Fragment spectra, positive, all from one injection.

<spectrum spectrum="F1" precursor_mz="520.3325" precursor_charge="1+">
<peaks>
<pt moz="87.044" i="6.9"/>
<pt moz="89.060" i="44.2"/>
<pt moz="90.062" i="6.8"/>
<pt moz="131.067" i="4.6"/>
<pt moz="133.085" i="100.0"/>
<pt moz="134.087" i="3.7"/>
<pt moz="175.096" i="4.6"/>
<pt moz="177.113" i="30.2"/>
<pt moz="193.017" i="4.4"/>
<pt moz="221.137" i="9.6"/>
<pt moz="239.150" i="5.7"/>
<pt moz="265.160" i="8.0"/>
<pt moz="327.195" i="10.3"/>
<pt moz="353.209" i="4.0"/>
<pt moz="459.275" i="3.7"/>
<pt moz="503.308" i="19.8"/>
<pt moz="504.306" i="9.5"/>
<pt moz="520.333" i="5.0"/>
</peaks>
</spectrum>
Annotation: Formula C22H46O12, ion [M+NH4]+. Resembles undecaethylene glycol (O(CCOCCO)CCOCCOCCOCCOCCOCCOCCOCCOCCO) but not peak for peak; possibly an isomer. Class: Organic oxygen compounds / Organooxygen compounds. Eluted at 3.3 min.
Fragment ions: m/z 520.333 C22H50NO12+ (precursor) | m/z 503.308 C22H47O12+ | m/z 221.137 C10H21O5+ | m/z 177.113 C8H17O4+ | m/z 175.096 C8H15O4+ | m/z 133.085 C6H13O3+ | m/z 89.060 C4H9O2+ | m/z 87.044 C4H7O2+

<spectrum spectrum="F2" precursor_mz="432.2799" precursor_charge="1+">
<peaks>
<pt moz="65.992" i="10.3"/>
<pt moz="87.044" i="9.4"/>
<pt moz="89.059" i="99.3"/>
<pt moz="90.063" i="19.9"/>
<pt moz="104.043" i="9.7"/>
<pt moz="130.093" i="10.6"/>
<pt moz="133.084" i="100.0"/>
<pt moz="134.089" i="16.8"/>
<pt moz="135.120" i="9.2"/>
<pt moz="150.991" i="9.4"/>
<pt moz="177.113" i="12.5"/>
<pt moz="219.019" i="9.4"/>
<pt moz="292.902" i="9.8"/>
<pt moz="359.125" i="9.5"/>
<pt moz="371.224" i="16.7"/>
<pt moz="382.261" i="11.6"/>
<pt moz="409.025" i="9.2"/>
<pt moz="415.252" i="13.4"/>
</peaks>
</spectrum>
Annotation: The ion is C18H42NO10+. Eluted at 3.1 min.
Fragment ions: m/z 415.252 C18H39O10+ | m/z 371.224 C16H35O9+ | m/z 177.113 C8H17O4+ | m/z 133.084 C6H13O3+ | m/z 89.059 C4H9O2+ | m/z 87.044 C4H7O2+

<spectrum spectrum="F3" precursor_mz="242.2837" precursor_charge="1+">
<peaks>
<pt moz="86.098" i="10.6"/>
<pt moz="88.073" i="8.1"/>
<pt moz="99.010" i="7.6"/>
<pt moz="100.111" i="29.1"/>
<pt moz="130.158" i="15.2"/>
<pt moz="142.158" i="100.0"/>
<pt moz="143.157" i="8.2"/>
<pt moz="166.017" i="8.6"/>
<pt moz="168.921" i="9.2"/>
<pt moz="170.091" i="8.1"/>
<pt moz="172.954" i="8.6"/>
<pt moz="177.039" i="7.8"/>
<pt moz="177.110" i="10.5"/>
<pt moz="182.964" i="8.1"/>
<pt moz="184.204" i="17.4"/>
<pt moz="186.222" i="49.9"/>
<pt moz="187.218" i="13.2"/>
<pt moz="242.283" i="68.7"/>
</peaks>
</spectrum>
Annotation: The ion is C16H36N+. Class: Organonitrogen compounds. Eluted at 4.8 min.
Fragment ions: m/z 242.283 C16H36N+ (precursor) | m/z 186.222 C12H28N+ | m/z 184.204 C12H26N+ | m/z 142.158 C9H20N+ | m/z 130.158 C8H20N+ | m/z 100.111 C6H14N+ | m/z 86.098 C5H12N+

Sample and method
Source given for the study: environmental samples
Mass spectrometer: maXis
Preparation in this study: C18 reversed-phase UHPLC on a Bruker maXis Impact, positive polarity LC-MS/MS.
Material: bacterial isolate
Setting: cave
Project: Cave Bacteria Metabolic Profiling
